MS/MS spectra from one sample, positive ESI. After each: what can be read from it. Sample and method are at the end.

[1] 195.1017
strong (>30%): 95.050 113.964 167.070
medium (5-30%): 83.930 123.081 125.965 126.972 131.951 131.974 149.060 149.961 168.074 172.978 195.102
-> Likely formula C11H14O3 ([M+H]+, ion C11H15O3+). (p = 0.99). It comes off at 4.9 min.
Assigned peaks: 195.102 C11H15O3+ precursor; 167.070 C9H11O3+ (C2H4 lost); 149.060 C9H9O2+ (C2H6O lost); 123.081 C8H11O+ (C3H4O2 lost); 95.050 C6H7O+
Structure candidates for C11H14O3 [M+H]+, most likely first: Ethyl 4-ethoxybenzoate, CCOC(=O)c1ccc(OCC)cc1 46%; none of these 54%

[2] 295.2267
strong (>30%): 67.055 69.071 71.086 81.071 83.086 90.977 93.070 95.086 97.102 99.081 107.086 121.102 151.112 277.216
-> Composition C18H31O3+; not identified further. (p = 1.00). It comes off at 4.9 min.
Assigned peaks: 277.216 C18H29O2+ (H2O lost); 151.112 C10H15O+; 121.102 C9H13+; 107.086 C8H11+; 99.081 C6H11O+; 97.102 C7H13+; 95.086 C7H11+; 93.070 C7H9+; 83.086 C6H11+; 81.071 C6H9+; 71.086 C5H11+; 69.071 C5H9+; 67.055 C5H7+

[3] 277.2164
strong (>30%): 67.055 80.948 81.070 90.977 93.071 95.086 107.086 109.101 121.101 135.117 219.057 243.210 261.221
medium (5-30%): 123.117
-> Composition C18H29O2+; not identified further. (p = 1.00). It comes off at 4.9 min.
Assigned peaks: 135.117 C10H15+; 123.117 C9H15+; 121.101 C9H13+; 109.101 C8H13+; 107.086 C8H11+; 95.086 C7H11+; 93.071 C7H9+; 81.070 C6H9+; 67.055 C5H7+

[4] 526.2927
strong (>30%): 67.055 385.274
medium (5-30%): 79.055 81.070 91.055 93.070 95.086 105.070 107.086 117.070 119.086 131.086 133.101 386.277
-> LPE 22:6, C27H44NO7P, [M+H]+; lysophosphatidylethanolamine by its class-specific fragments. It comes off at 5.0 min.
Assigned peaks: 133.101 C10H13+; 131.086 C10H11+; 119.086 C9H11+; 117.070 C9H9+; 107.086 C8H11+; 105.070 C8H9+; 95.086 C7H11+; 93.070 C7H9+; 91.055 C7H7+; 81.070 C6H9+; 79.055 C6H7+; 67.055 C5H7+

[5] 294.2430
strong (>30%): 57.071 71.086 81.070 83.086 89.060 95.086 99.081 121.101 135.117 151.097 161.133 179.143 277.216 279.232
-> Composition C18H32NO2+; not identified further. (p = 1.00). It comes off at 5.1 min.
Assigned peaks: 277.216 C18H29O2+ (NH3 lost); 179.143 C12H19O+; 161.133 C12H17+; 135.117 C10H15+; 121.101 C9H13+; 99.081 C6H11O+; 95.086 C7H11+; 83.086 C6H11+; 81.070 C6H9+; 71.086 C5H11+; 57.071 C4H9+

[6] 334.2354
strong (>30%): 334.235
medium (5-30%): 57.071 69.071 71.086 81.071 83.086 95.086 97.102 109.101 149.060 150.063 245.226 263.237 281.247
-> Composition C18H33NNaO3+; not identified further. Another ion of the same compound would help confirm this. (p = 0.97). It comes off at 5.1 min.
Assigned peaks: 334.235 C18H33NNaO3+ precursor; 263.237 C18H31O+ (H2NNaO2 lost); 245.226 C18H29+ (H4NNaO3 lost); 149.060 C9H9O2+; 109.101 C8H13+; 97.102 C7H13+; 95.086 C7H11+; 83.086 C6H11+; 81.071 C6H9+; 71.086 C5H11+; 69.071 C5H9+; 57.071 C4H9+

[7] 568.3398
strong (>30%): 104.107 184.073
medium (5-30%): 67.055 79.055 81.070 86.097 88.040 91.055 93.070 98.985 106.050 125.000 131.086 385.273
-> lysophosphatidylcholine; LPC 22:6; C30H50NO7P; [M+H]+. It comes off at 5.1 min.
Assigned peaks: 385.273 C18H42O6P+; 184.073 C5H15NO4P+; 131.086 C10H11+; 125.000 C2H6O4P+; 106.050 C3H8NO3+; 104.107 C5H14NO+; 98.985 H4O4P+; 93.070 C7H9+; 91.055 C7H7+; 88.040 C3H6NO2+; 86.097 C5H12N+; 81.070 C6H9+; 79.055 C6H7+; 67.055 C5H7+

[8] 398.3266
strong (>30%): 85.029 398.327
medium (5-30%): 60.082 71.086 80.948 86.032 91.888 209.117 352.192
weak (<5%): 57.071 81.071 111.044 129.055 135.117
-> Lipid: CAR 16:1 (C23H43NO4, [M+H]+). It comes off at 5.2 min.
Assigned peaks: 398.327 C23H44NO4+ precursor; 209.117 C12H17O3+; 135.117 C10H15+; 129.055 C6H9O3+; 85.029 C4H5O2+; 81.071 C6H9+; 71.086 C5H11+; 60.082 C3H10N+; 57.071 C4H9+

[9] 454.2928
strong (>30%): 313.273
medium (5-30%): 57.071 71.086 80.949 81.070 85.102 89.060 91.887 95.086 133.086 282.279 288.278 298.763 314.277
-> [M+H]+ of LPE 16:0, C21H44NO7P (rule-based lipid annotation). It comes off at 5.2 min.
Assigned peaks: 282.279 C18H36NO+; 133.086 C6H13O3+; 95.086 C7H11+; 89.060 C4H9O2+; 85.102 C6H13+; 81.070 C6H9+; 71.086 C5H11+; 57.071 C4H9+

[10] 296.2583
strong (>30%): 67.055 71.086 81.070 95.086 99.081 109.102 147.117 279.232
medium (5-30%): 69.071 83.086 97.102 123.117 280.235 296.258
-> Composition C18H34NO2+; not identified further. (p = 0.99). It comes off at 5.3 min.
Assigned peaks: 296.258 C18H34NO2+ precursor; 279.232 C18H31O2+ (NH3 lost); 147.117 C11H15+; 123.117 C9H15+; 109.102 C8H13+; 99.081 C6H11O+; 97.102 C7H13+; 95.086 C7H11+; 83.086 C6H11+; 81.070 C6H9+; 71.086 C5H11+; 69.071 C5H9+; 67.055 C5H7+

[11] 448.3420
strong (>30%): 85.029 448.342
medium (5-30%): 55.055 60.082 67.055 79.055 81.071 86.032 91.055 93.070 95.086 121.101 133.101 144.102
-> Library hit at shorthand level: CAR 20:4 | C27H45NO4 | [M+H]+. Class: acylcarnitine. It comes off at 5.3 min.
Assigned peaks: 448.342 C27H46NO4+ precursor; 144.102 C7H14NO2+; 133.101 C10H13+; 121.101 C9H13+; 95.086 C7H11+; 93.070 C7H9+; 91.055 C7H7+; 85.029 C4H5O2+; 81.071 C6H9+; 79.055 C6H7+; 67.055 C5H7+; 60.082 C3H10N+; 55.055 C4H7+

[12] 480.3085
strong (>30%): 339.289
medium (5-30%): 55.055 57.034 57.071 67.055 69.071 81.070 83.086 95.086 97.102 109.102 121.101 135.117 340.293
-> Lipid: LPE 18:1 (C23H46NO7P, [M+H]+). The chain is known only by its carbons and double bonds. It comes off at 5.3 min.
Assigned peaks: 135.117 C10H15+; 121.101 C9H13+; 109.102 C8H13+; 97.102 C7H13+; 95.086 C7H11+; 83.086 C6H11+; 81.070 C6H9+; 69.071 C5H9+; 67.055 C5H7+; 57.071 C4H9+; 57.034 C3H5O+; 55.055 C4H7+

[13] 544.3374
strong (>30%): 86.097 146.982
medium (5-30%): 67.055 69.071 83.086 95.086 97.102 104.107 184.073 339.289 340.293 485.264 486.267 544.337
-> [M+Na]+ of LPC 18:1, C26H52NO7P. (p = 0.91). It comes off at 5.3 min.
Assigned peaks: 544.337 C26H52NNaO7P+ precursor; 146.982 C2H5NaO4P+; 104.107 C5H14NO+; 97.102 C7H13+; 95.086 C7H11+; 86.097 C5H12N+; 83.086 C6H11+; 69.071 C5H9+; 67.055 C5H7+

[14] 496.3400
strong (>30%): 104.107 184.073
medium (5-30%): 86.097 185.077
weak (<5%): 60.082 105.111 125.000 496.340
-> Lipid: LPC 16:0 (C24H50NO7P, [M+H]+). Branching and the place of the chain on the backbone are not determined. It comes off at 5.4 min.
Assigned peaks: 496.340 C24H51NO7P+ precursor; 184.073 C5H15NO4P+; 125.000 C2H6O4P+; 104.107 C5H14NO+; 86.097 C5H12N+; 60.082 C3H10N+

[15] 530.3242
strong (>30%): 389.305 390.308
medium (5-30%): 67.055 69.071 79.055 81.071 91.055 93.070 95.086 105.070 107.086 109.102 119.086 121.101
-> Level 3: LPE 22:4 | C27H48NO7P | [M+H]+. The chain is known only by its carbons and double bonds. It comes off at 5.4 min.
Assigned peaks: 121.101 C9H13+; 119.086 C9H11+; 109.102 C8H13+; 107.086 C8H11+; 105.070 C8H9+; 95.086 C7H11+; 93.070 C7H9+; 91.055 C7H7+; 81.071 C6H9+; 79.055 C6H7+; 69.071 C5H9+; 67.055 C5H7+

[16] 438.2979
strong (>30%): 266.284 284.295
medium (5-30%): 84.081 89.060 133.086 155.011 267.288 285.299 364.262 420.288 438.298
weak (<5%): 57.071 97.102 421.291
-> Likely formula C21H44NO6P ([M+H]+, ion C21H45NO6P+). Class: Glycerophospholipids. (p = 0.94). It comes off at 5.4 min.
Assigned peaks: 438.298 C21H45NO6P+ precursor; 420.288 C21H43NO5P+ (H2O lost); 364.262 C18H39NO4P+ (C3H6O2 lost); 284.295 C18H38NO+; 266.284 C18H36N+; 155.011 C3H8O5P+; 97.102 C7H13+; 84.081 C5H10N+; 57.071 C4H9+

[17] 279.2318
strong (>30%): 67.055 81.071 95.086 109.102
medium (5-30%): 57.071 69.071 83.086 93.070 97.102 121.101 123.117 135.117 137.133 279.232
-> Composition C18H31O2+; not identified further. Class: Fatty Acyls. (p = 1.00). It comes off at 5.4 min.
Assigned peaks: 279.232 C18H31O2+ precursor; 137.133 C10H17+; 135.117 C10H15+; 123.117 C9H15+; 121.101 C9H13+; 109.102 C8H13+; 97.102 C7H13+; 95.086 C7H11+; 93.070 C7H9+; 83.086 C6H11+; 81.071 C6H9+; 69.071 C5H9+; 67.055 C5H7+; 57.071 C4H9+

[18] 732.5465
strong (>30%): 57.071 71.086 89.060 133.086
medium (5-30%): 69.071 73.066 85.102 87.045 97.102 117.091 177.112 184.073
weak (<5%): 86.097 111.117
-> Likely formula C36H74O13 ([M+NH4]+, ion C36H78NO13+). Class: Organooxygen compounds. (p = 0.93). It comes off at 5.6 min.
Assigned peaks: 184.073 C9H12O4+•; 177.112 C8H17O4+; 133.086 C6H13O3+; 117.091 C6H13O2+; 97.102 C7H13+; 89.060 C4H9O2+; 87.045 C4H7O2+; 85.102 C6H13+; 73.066 C4H9O+; 71.086 C5H11+; 69.071 C5H9+; 57.071 C4H9+
Structure candidates for C36H74O13 [M+NH4]+, most likely first: CCCCCCCCCCCCOCCOCCOCCOCCOCCOCCOCCOCCOCCOCCOCCOCCO 46%; none of these 54%

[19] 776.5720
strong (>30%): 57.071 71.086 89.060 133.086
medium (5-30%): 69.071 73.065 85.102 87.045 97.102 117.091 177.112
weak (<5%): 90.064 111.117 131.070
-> Likely formula C38H78O14 ([M+NH4]+, ion C38H82NO14+). Class: Organooxygen compounds. (p = 0.93). It comes off at 5.6 min.
Assigned peaks: 177.112 C8H17O4+; 133.086 C6H13O3+; 117.091 C6H13O2+; 111.117 C8H15+; 97.102 C7H13+; 89.060 C4H9O2+; 87.045 C4H7O2+; 85.102 C6H13+; 73.065 C4H9O+; 71.086 C5H11+; 69.071 C5H9+; 57.071 C4H9+
Structure candidates for C38H78O14 [M+NH4]+, most likely first: CCCCCCCCCCCCOCCOCCOCCOCCOCCOCCOCCOCCOCCOCCOCCOCCOCCO 47%; none of these 53%

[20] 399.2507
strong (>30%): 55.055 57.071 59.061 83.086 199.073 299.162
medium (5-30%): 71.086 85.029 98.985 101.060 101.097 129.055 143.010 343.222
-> [M+H]+ of C18H39O7P: Tri(butoxyethyl)phosphate, CCCCOCCOP(=O)(OCCOCCCC)OCCOCCCC. Class: Organic phosphoric acids and derivatives. (p = 0.93). It comes off at 5.6 min.
Assigned peaks: 299.162 C12H28O6P+ (piece *OP(=O)(OCCOCCCC)OCCOCCCC); 199.073 C6H16O5P+; 143.010 C2H8O5P+; 129.055 C6H9O3+; 101.097 C6H13O+ (piece *CCOCCCC); 101.060 C5H9O2+; 98.985 H4O4P+; 85.029 C4H5O2+; 83.086 C6H11+; 71.086 C5H11+; 57.071 C4H9+ (piece *CCCC); 55.055 C4H7+
Structure candidates for C18H39O7P [M+H]+, most likely first: Tri(butoxyethyl)phosphate, CCCCOCCOP(=O)(OCCOCCCC)OCCOCCCC 93%; none of these 7%

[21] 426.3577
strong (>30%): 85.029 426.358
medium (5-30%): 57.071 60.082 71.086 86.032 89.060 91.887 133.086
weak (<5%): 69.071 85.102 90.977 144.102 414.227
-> Composition C25H48NO4+; not identified further. Class: Fatty Acyls. (p = 1.00). It comes off at 5.6 min.
Assigned peaks: 426.358 C25H48NO4+ precursor; 144.102 C7H14NO2+; 85.029 C4H5O2+; 71.086 C5H11+; 69.071 C5H9+; 60.082 C3H10N+; 57.071 C4H9+

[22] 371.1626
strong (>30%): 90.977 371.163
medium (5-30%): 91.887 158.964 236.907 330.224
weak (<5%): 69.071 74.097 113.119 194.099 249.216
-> No annotation. It comes off at 5.7 min.

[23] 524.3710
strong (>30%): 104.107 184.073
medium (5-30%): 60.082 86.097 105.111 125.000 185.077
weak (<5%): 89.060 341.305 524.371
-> Level 3: LPC 18:0 | C26H54NO7P | [M+H]+. The spectrum gives chain length, not branching or attachment site. It comes off at 5.8 min.
Assigned peaks: 524.371 C26H55NO7P+ precursor; 341.305 C21H41O3+; 184.073 C5H15NO4P+; 125.000 C2H6O4P+; 104.107 C5H14NO+; 86.097 C5H12N+; 60.082 C3H10N+

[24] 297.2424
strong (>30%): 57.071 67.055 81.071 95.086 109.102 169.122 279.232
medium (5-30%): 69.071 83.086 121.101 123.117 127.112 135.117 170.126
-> Composition C18H33O3+; not identified further. (p = 1.00). It comes off at 5.8 min.
Assigned peaks: 169.122 C10H17O2+; 135.117 C10H15+; 127.112 C8H15O+; 123.117 C9H15+; 121.101 C9H13+; 109.102 C8H13+; 95.086 C7H11+; 83.086 C6H11+; 81.071 C6H9+; 69.071 C5H9+; 67.055 C5H7+; 57.071 C4H9+

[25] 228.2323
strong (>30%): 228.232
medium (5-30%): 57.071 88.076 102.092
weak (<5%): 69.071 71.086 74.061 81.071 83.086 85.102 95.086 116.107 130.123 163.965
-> Tetradecanamide, CCCCCCCCCCCCCC(N)=O or a close isomer (C14H29NO, [M+H]+). Class: Fatty Acyls. (p = 0.92). It comes off at 5.8 min.
Assigned peaks: 228.232 C14H30NO+ precursor; 130.123 C7H16NO+ (C7H14 lost); 116.107 C6H14NO+; 102.092 C5H12NO+; 95.086 C7H11+; 88.076 C4H10NO+; 85.102 C6H13+; 83.086 C6H11+; 81.071 C6H9+; 74.061 C3H8NO+; 71.086 C5H11+; 69.071 C5H9+; 57.071 C4H9+
Structure candidates for C14H29NO [M+H]+, most likely first: Tetradecanamide, CCCCCCCCCCCCCC(N)=O 92%; none of these 8%

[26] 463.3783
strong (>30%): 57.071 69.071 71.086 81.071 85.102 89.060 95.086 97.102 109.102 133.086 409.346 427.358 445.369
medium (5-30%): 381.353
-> Likely formula C29H50O4 ([M+H]+, ion C29H51O4+). (p = 0.97). It comes off at 6.0 min.
Assigned peaks: 445.369 C29H49O3+ (H2O lost); 427.358 C29H47O2+ (2 H2O lost); 381.353 C28H45+ (CH6O4 lost); 109.102 C8H13+; 97.102 C7H13+; 95.086 C7H11+; 85.102 C6H13+; 81.071 C6H9+; 71.086 C5H11+; 69.071 C5H9+; 57.071 C4H9+
Structure candidates for C29H50O4 [M+H]+, most likely first: CCC(CCC(C)C1CCC2C3COC(=O)C4CC(O)C(O)CC4(C)C3CCC12C)C(C)C 11%; none of these 89%

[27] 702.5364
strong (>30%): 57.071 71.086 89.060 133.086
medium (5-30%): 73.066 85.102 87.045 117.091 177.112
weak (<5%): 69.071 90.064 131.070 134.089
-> Likely formula C35H72O12 ([M+NH4]+, ion C35H76NO12+). Class: Organooxygen compounds. (p = 0.96). It comes off at 6.0 min.
Assigned peaks: 177.112 C8H17O4+; 133.086 C6H13O3+; 117.091 C6H13O2+; 89.060 C4H9O2+; 87.045 C4H7O2+; 85.102 C6H13+; 73.066 C4H9O+; 71.086 C5H11+; 57.071 C4H9+
Structure candidates for C35H72O12 [M+NH4]+, most likely first: CCCCCCCCCCCCCOCCOCCOCCOCCOCCOCCOCCOCCOCCOCCOCCO 30%; CC(C)CCCCCCCCCCOCCOCCOCCOCCOCCOCCOCCOCCOCCOCCOCCO 8%; none of these 62%

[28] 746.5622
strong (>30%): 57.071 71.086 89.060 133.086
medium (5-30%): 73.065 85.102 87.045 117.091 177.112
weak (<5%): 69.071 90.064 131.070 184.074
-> Likely formula C37H76O13 ([M+NH4]+, ion C37H80NO13+). Class: Organooxygen compounds. (p = 0.98). It comes off at 6.0 min.
Assigned peaks: 177.112 C8H17O4+; 133.086 C6H13O3+; 117.091 C6H13O2+; 89.060 C4H9O2+; 87.045 C4H7O2+; 85.102 C6H13+; 73.065 C4H9O+; 71.086 C5H11+; 57.071 C4H9+
Structure candidates for C37H76O13 [M+NH4]+, most likely first: CCCCCCCCCCCCCOCCOCCOCCOCCOCCOCCOCCOCCOCCOCCOCCOCCO 30%; CC(C)CCCCCCCCCCOCCOCCOCCOCCOCCOCCOCCOCCOCCOCCOCCOCCO 6%; none of these 64%

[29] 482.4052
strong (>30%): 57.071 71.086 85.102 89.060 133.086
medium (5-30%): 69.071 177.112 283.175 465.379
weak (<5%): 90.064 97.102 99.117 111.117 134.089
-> Likely formula C25H52O7 ([M+NH4]+, ion C25H56NO7+). Class: Organooxygen compounds. (p = 1.00). It comes off at 6.0 min.
Assigned peaks: 283.175 C12H27O7+; 85.102 C6H13+; 71.086 C5H11+; 69.071 C5H9+; 57.071 C4H9+
Structure candidates for C25H52O7 [M+NH4]+, most likely first: CCCCCCCCCCCCCOCCOCCOCCOCCOCCOCCO 30%; CC(C)CCCCCCCCCCOCCOCCOCCOCCOCCOCCO 11%; none of these 59%

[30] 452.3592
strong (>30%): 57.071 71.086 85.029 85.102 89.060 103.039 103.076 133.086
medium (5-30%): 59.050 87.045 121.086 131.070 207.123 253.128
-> Likely formula C23H46O7 ([M+NH4]+, ion C23H50NO7+). Class: Carboxylic acids and derivatives. (p = 0.97). It comes off at 6.0 min.
Assigned peaks: 207.123 C9H19O5+; 133.086 C6H13O3+; 131.070 C6H11O3+; 121.086 C5H13O3+; 103.076 C5H11O2+; 103.039 C4H7O3+; 89.060 C4H9O2+; 87.045 C4H7O2+; 85.102 C6H13+; 85.029 C4H5O2+; 71.086 C5H11+; 59.050 C3H7O+; 57.071 C4H9+
Structure candidates for C23H46O7 [M+NH4]+, most likely first: CCCCCCCCCCCCCOCCOCCOCCOCCOCC(=O)O 30%; CCCCCCCCCCCCCOC(=O)COCCOCCOCCOCCO 18%; none of these 52%

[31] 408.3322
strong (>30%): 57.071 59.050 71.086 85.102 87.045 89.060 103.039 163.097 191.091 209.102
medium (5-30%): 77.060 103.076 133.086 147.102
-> Likely formula C21H42O6 ([M+NH4]+, ion C21H46NO6+). Class: Carboxylic acids and derivatives. (p = 0.99). It comes off at 6.0 min.
Assigned peaks: 209.102 C8H17O6+; 191.091 C8H15O5+; 163.097 C7H15O4+; 147.102 C7H15O3+; 103.076 C5H11O2+; 103.039 C4H7O3+; 87.045 C4H7O2+; 85.102 C6H13+; 77.060 C3H9O2+; 71.086 C5H11+; 59.050 C3H7O+; 57.071 C4H9+
Structure candidates for C21H42O6 [M+NH4]+, most likely first: 2-[2-[2-(2-tridecoxyethoxy)ethoxy]ethoxy]acetic acid, CCCCCCCCCCCCCOCCOCCOCCOCC(=O)O 30%; none of these 70%

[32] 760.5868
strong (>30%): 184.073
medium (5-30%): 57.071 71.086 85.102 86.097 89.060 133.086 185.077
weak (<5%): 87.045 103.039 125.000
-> phosphatidylcholine; PC 34:1; C42H82NO8P; [M+H]+. Sum composition; the individual chains are not resolved. It comes off at 6.1 min.
Assigned peaks: 184.073 C5H15NO4P+; 125.000 C2H6O4P+; 86.097 C5H12N+; 85.102 C6H13+; 71.086 C5H11+; 57.071 C4H9+

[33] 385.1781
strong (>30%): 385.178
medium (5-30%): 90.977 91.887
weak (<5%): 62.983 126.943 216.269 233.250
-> No confident match or formula. It comes off at 6.1 min.

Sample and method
Species: Homo sapiens
Acquired on: Q Exactive
Study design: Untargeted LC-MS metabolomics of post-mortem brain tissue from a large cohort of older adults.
Material: brain tissue
Dataset: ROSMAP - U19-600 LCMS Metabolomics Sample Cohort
